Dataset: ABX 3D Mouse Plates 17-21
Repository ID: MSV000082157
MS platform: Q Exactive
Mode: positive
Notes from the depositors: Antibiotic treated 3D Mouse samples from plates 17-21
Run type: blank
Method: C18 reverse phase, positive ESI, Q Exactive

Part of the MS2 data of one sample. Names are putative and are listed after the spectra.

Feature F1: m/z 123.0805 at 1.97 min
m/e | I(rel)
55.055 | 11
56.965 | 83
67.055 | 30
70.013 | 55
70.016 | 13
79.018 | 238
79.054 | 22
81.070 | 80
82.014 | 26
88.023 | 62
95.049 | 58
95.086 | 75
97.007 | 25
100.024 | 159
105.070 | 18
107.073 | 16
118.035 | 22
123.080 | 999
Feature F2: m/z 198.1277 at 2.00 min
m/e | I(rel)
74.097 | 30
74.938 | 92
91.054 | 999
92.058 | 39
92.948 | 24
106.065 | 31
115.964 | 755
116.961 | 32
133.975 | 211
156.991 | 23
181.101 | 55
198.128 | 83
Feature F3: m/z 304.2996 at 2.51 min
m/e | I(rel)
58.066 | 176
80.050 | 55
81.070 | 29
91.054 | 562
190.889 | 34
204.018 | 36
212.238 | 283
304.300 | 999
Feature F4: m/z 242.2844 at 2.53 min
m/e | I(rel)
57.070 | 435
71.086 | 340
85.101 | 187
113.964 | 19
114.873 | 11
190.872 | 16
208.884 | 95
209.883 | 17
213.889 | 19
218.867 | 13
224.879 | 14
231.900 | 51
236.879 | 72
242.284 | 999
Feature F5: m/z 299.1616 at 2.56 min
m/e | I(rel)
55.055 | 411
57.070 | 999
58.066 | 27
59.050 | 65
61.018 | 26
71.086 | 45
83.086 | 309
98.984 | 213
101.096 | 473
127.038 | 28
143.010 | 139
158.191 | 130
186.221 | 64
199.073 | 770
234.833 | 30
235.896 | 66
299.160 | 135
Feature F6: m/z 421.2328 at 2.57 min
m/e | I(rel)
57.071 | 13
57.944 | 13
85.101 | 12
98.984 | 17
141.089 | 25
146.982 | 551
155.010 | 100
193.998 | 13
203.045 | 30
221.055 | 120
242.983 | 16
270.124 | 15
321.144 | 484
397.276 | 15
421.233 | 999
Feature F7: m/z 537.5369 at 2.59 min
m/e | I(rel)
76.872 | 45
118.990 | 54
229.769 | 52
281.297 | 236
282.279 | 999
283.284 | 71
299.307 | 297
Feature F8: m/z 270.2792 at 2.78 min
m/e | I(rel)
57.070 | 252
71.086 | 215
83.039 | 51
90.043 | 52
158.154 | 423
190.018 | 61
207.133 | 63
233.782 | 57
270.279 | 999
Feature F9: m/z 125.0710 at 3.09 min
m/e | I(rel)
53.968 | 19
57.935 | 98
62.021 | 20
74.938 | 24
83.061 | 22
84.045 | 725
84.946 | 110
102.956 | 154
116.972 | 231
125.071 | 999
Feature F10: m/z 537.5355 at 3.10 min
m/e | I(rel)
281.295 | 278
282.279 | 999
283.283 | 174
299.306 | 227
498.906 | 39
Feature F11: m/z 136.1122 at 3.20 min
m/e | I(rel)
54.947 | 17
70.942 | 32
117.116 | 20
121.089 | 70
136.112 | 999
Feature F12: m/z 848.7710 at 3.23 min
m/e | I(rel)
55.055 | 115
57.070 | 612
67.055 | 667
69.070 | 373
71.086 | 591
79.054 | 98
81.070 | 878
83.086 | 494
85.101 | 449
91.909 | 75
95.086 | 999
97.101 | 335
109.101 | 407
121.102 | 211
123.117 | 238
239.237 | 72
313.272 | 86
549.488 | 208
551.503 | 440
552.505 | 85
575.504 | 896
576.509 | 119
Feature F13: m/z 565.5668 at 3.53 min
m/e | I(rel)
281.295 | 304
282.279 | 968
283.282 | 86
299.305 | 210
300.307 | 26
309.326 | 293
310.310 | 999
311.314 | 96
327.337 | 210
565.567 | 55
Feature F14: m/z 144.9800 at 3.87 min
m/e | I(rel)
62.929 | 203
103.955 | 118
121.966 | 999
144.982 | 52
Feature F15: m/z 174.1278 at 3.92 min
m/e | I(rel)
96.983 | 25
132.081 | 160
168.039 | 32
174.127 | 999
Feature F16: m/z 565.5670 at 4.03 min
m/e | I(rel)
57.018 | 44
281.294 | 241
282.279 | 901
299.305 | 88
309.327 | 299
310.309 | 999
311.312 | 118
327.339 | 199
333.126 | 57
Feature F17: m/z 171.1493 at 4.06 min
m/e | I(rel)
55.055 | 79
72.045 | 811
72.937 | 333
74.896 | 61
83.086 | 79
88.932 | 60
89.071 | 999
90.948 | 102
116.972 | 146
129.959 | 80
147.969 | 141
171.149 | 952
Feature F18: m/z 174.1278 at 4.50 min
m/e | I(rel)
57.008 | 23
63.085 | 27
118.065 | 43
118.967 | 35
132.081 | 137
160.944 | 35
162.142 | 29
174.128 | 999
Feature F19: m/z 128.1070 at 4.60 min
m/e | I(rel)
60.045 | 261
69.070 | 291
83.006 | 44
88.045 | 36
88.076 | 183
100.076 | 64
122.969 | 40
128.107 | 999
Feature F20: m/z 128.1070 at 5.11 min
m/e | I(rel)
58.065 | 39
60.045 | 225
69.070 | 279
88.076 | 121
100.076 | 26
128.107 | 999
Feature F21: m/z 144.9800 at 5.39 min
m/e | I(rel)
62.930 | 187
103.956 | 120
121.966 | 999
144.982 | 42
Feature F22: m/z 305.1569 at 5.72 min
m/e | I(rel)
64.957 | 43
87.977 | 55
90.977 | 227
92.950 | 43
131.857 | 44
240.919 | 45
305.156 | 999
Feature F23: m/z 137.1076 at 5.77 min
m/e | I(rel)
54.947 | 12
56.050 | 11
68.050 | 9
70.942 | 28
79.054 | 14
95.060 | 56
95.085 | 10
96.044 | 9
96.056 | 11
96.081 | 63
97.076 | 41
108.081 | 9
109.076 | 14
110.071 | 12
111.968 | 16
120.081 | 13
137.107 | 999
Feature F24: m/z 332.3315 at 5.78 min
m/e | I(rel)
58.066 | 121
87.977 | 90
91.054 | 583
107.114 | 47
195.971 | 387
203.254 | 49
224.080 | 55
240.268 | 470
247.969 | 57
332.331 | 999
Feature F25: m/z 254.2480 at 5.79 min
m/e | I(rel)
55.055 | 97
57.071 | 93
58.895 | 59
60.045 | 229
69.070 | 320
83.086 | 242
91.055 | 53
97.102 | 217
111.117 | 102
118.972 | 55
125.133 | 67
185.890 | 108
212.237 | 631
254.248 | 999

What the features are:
F1 (123.0805): C8H11O+; most likely C8H10O as [M+H]+. No structure assigned. Confidence 0.96.
Annotated peaks: m/z 55.055 C4H7+; m/z 67.055 C5H7+; m/z 79.018 C5H3O+; m/z 79.054 C6H7+; m/z 81.070 C6H9+; m/z 95.049 C6H7O+; m/z 95.086 C7H11+; m/z 105.070 C8H9+; m/z 123.080 C8H11O+ precursor
F2 (198.1277): Composition C14H16N+; not identified further. Confidence 0.97.
Annotated peaks: m/z 91.054 C7H7+; m/z 181.101 C14H13+; m/z 198.128 C14H16N+ precursor
F3 (304.2996): Benzododecinium, CCCCCCCCCCCC[N+](C)(C)Cc1ccccc1 or a close isomer (C21H38N, [M]+).
Annotated peaks: m/z 58.066 C3H8N+; m/z 80.050 C5H6N+; m/z 81.070 C6H9+; m/z 91.054 C7H7+; m/z 212.238 C14H30N+; m/z 304.300 C21H38N+ precursor
Candidates for C21H38N [M]+, with the chance of each: 48% Benzododecinium, CCCCCCCCCCCC[N+](C)(C)Cc1ccccc1; 52% none of these
F4 (242.2844): Composition C16H36N+; not identified further.
Annotated peaks: m/z 57.070 C4H9+; m/z 71.086 C5H11+; m/z 85.101 C6H13+; m/z 242.284 C16H36N+ precursor
F5 (299.1616): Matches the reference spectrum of Bis(2-butoxyethyl) hydrogen phosphate. Formula C12H27O6P, ion [M+H]+, structure O=P(O)(OCCOCCCC)OCCOCCCC.
Annotated peaks: m/z 55.055 C4H7+; m/z 57.070 C4H9+; m/z 59.050 C3H7O+; m/z 83.086 C6H11+; m/z 98.984 H4O4P+; m/z 101.096 C6H13O+; m/z 143.010 C2H8O5P+; m/z 199.073 C6H16O5P+; m/z 299.160 C12H28O6P+ precursor
F6 (421.2328): C18H39NaO7P+; most likely C18H39O7P as [M+Na]+. No structure assigned. Confidence 0.99.
Annotated peaks: m/z 141.089 C6H14NaO2+; m/z 146.982 C2H5NaO4P+; m/z 203.045 C6H13NaO4P+; m/z 221.055 C6H15NaO5P+; m/z 321.144 C12H27NaO6P+; m/z 421.233 C18H39NaO7P+ precursor
F7 (537.5369): C34H69N2O2+; most likely C34H68N2O2 as [M+H]+. No structure assigned.
Annotated peaks: m/z 282.279 C18H36NO+; m/z 299.307 C18H39N2O+
Candidates for C34H68N2O2 [M+H]+, with the chance of each: 51% N-[2-(hexadecanoylamino)ethyl]hexadecanamide, CCCCCCCCCCCCCCCC(=O)NCCNC(=O)CCCCCCCCCCCCCCC; 49% none of these
F8 (270.2792): C17H36NO+; most likely C17H35NO as [M+H]+. No structure assigned.
Annotated peaks: m/z 57.070 C4H9+; m/z 71.086 C5H11+; m/z 158.154 C9H20NO+; m/z 270.279 C17H36NO+ precursor
Candidates for C17H35NO [M+H]+, with the chance of each: 15% N,N-bis(2-ethylhexyl)formamide, CCCCC(CC)CN(C=O)CC(CC)CCCC; 6% N,N-dioctylformamide, CCCCCCCCN(C=O)CCCCCCCC; 4% N-octylnonanamide, CCCCCCCCNC(=O)CCCCCCCC; 75% none of these
F9 (125.0710): Composition C6H9N2O+; not identified further. Confidence 0.99.
Annotated peaks: m/z 84.045 C4H6NO+; m/z 125.071 C6H9N2O+ precursor
F10 (537.5355): C34H69N2O2+; most likely C34H68N2O2 as [M+H]+. No structure assigned.
Annotated peaks: m/z 281.295 C18H37N2+; m/z 282.279 C18H36NO+; m/z 299.306 C18H39N2O+
Candidates for C34H68N2O2 [M+H]+, with the chance of each: 51% N-[2-(hexadecanoylamino)ethyl]hexadecanamide, CCCCCCCCCCCCCCCC(=O)NCCNC(=O)CCCCCCCCCCCCCCC; 49% none of these
F11 (136.1122): Composition C9H14N+; not identified further.
Annotated peaks: m/z 121.089 C8H11N+•; m/z 136.112 C9H14N+ precursor
F12 (848.7710): Lipid: TG 50:2 (C53H98O6, [M+NH4]+).
Annotated peaks: m/z 55.055 C4H7+; m/z 57.070 C4H9+; m/z 67.055 C5H7+; m/z 69.070 C5H9+; m/z 71.086 C5H11+; m/z 79.054 C6H7+; m/z 81.070 C6H9+; m/z 83.086 C6H11+; m/z 85.101 C6H13+; m/z 95.086 C7H11+; m/z 97.101 C7H13+; m/z 109.101 C8H13+; m/z 121.102 C9H13+; m/z 123.117 C9H15+; m/z 239.237 C16H31O+; m/z 313.272 C19H37O3+; m/z 549.488 C35H65O4+; m/z 551.503 C35H67O4+; m/z 575.504 C37H67O4+
F13 (565.5668): C36H73N2O2+; most likely C36H72N2O2 as [M+H]+. No structure assigned.
Annotated peaks: m/z 281.295 C18H37N2+; m/z 282.279 C18H36NO+; m/z 299.305 C18H39N2O+; m/z 309.326 C20H41N2+; m/z 310.310 C20H40NO+; m/z 327.337 C20H43N2O+; m/z 565.567 C36H73N2O2+ precursor
Candidates for C36H72N2O2 [M+H]+, with the chance of each: 55% N-[2-(hexadecanoylamino)ethyl]octadecanamide, CCCCCCCCCCCCCCCCCC(=O)NCCNC(=O)CCCCCCCCCCCCCCC; 45% none of these
F14 (144.9800): Not annotated.
F15 (174.1278): C12H16N+; most likely C12H15N as [M+H]+. No structure assigned. Confidence 0.93.
Annotated peaks: m/z 132.081 C9H10N+; m/z 174.127 C12H16N+ precursor
F16 (565.5670): C36H73N2O2+; most likely C36H72N2O2 as [M+H]+. No structure assigned. Confidence 0.99.
Annotated peaks: m/z 281.294 C18H37N2+; m/z 282.279 C18H36NO+; m/z 299.305 C18H39N2O+; m/z 309.327 C20H41N2+; m/z 310.309 C20H40NO+
Candidates for C36H72N2O2 [M+H]+, with the chance of each: 55% N-[2-(hexadecanoylamino)ethyl]octadecanamide, CCCCCCCCCCCCCCCCCC(=O)NCCNC(=O)CCCCCCCCCCCCCCC; 45% none of these
F17 (171.1493): C9H19N2O+; most likely C9H18N2O as [M+H]+. No structure assigned.
Annotated peaks: m/z 55.055 C4H7+; m/z 72.045 C3H6NO+; m/z 83.086 C6H11+; m/z 89.071 C3H9N2O+; m/z 171.149 C9H19N2O+ precursor
Candidates for C9H18N2O [M+H]+, with the chance of each: 29% 3-Cyclohexyl-1,1-dimethylurea, CN(C)C(=O)NC1CCCCC1; 71% none of these
F18 (174.1278): C12H16N+; most likely C12H15N as [M+H]+. No structure assigned. Confidence 0.92.
Annotated peaks: m/z 118.065 C8H8N+; m/z 132.081 C9H10N+; m/z 174.128 C12H16N+ precursor
Candidates for C12H15N [M+H]+, with the chance of each: 20% 1-Butyl-1H-indole, CCCCn1ccc2ccccc21; 80% none of these
F19 (128.1070): Composition C7H14NO+; not identified further.
Annotated peaks: m/z 60.045 C2H6NO+; m/z 69.070 C5H9+; m/z 88.076 C4H10NO+; m/z 100.076 C5H10NO+; m/z 128.107 C7H14NO+ precursor
Candidates for C7H13NO [M+H]+, with the chance of each: 8% N-cyclopentylacetamide, CC(=O)NC1CCCC1; 4% 2,4,4-trimethyl-5,6-dihydro-1,3-oxazine, CC1=NC(C)(C)CCO1; 88% none of these
F20 (128.1070): Composition C7H14NO+; not identified further.
Annotated peaks: m/z 58.065 C3H8N+; m/z 60.045 C2H6NO+; m/z 69.070 C5H9+; m/z 88.076 C4H10NO+; m/z 100.076 C5H10NO+; m/z 128.107 C7H14NO+ precursor
Candidates for C7H13NO [M+H]+, with the chance of each: 9% N-cyclopentylacetamide, CC(=O)NC1CCCC1; 4% 2,4,4-trimethyl-5,6-dihydro-1,3-oxazine, CC1=NC(C)(C)CCO1; 87% none of these
F21 (144.9800): Not annotated.
F22 (305.1569): Unknown.
F23 (137.1076): Composition C8H13N2+; not identified further. Confidence 1.00.
Annotated peaks: m/z 56.050 C3H6N+; m/z 68.050 C4H6N+; m/z 79.054 C6H7+; m/z 95.060 C5H7N2+; m/z 95.085 C7H11+; m/z 96.081 C6H10N+; m/z 97.076 C5H9N2+; m/z 108.081 C7H10N+; m/z 109.076 C6H9N2+; m/z 120.081 C8H10N+; m/z 137.107 C8H13N2+ precursor
F24 (332.3315): Benzyl-dimethyl-tetradecylammonium, CCCCCCCCCCCCCC[N+](C)(C)Cc1ccccc1 or a close isomer (C23H42N, [M]+). Confidence 0.96.
Annotated peaks: m/z 58.066 C3H8N+; m/z 91.054 C7H7+; m/z 240.268 C16H34N+; m/z 332.331 C23H42N+ precursor
Candidates for C23H42N [M]+, with the chance of each: 48% Benzyl-dimethyl-tetradecylammonium, CCCCCCCCCCCCCC[N+](C)(C)Cc1ccccc1; 52% none of these
F25 (254.2480): Composition C16H32NO+; not identified further. Confidence 1.00.
Annotated peaks: m/z 55.055 C4H7+; m/z 57.071 C4H9+; m/z 60.045 C2H6NO+; m/z 69.070 C5H9+; m/z 83.086 C6H11+; m/z 91.055 C7H7+; m/z 97.102 C7H13+; m/z 111.117 C8H15+; m/z 125.133 C9H17+; m/z 212.237 C14H30N+; m/z 254.248 C16H32NO+ precursor
